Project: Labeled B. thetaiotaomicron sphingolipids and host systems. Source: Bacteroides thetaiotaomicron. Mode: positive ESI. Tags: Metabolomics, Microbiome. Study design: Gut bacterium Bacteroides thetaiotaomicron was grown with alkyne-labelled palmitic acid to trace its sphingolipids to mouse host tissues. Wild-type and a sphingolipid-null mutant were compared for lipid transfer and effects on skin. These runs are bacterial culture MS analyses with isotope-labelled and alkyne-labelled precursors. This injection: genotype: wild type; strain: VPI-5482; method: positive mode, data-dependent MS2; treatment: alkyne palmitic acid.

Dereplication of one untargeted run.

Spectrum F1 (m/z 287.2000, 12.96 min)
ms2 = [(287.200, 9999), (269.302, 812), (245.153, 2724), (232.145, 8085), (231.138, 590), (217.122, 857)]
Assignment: C19H27O2+ fits the precursor and fragments; [M+H]+ of C19H26O2. Structure not assigned.
Peaks:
- 287.200 C19H27O2+ precursor
- 245.153 C16H21O2+ loss of C3H6
- 232.145 C15H20O2+•
- 231.138 C15H19O2+ loss of C4H8
- 217.122 C14H17O2+ loss of C5H10

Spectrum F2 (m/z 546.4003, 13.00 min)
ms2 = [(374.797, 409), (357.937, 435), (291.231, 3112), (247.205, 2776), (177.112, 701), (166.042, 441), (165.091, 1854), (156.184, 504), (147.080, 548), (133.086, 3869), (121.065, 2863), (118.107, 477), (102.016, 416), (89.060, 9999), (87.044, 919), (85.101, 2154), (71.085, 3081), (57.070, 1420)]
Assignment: C29H56NO8+; most likely C29H52O8 as [M+NH4]+. No structure assigned. Likely class: Phenol ethers.
Peaks:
- 291.231 C19H31O2+
- 247.205 C17H27O+
- 165.091 C10H13O2+
- 147.080 C10H11O+
- 121.065 C8H9O+
- 87.044 C4H7O2+
- 85.101 C6H13+
- 71.085 C5H11+
- 57.070 C4H9+
Structure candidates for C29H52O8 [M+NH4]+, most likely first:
- CCCCCCCCCc1ccc(OCCOCCOCCOCCOCCOCCOCCO)cc1: 49%
- CCCCCCC(C)(C)c1ccc(OCCOCCOCCOCCOCCOCCOCCO)cc1: 6%
- CCC(C)CCC(CC)c1ccc(OCCOCCOCCOCCOCCOCCOCCO)cc1: 5%
- CC(C)CCCCCCc1ccc(OCCOCCOCCOCCOCCOCCOCCO)cc1: 3%
- something else: 37%

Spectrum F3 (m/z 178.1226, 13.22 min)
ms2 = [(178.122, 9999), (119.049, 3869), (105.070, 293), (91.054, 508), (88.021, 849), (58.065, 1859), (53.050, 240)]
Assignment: Ion formula C11H16NO+; adduct and structure open.
Peaks:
- 178.122 C11H16NO+ precursor
- 119.049 C8H7O+ loss of C3H9N
- 105.070 C8H9+ loss of C3H7NO
- 91.054 C7H7+ loss of C4H9NO
- 58.065 C3H8N+
Structure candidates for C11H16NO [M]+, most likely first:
- (3-formylphenyl)methyl-trimethylazanium, C[N+](C)(C)Cc1cccc(C=O)c1: 18%
- (2-formylphenyl)methyl-trimethylazanium, C[N+](C)(C)Cc1ccccc1C=O: 18%
- trimethyl(phenacyl)azanium, C[N+](C)(C)CC(=O)c1ccccc1: 16%
- (4-formylphenyl)methyl-trimethylazanium, C[N+](C)(C)Cc1ccc(C=O)cc1: 4%
- something else: 44%
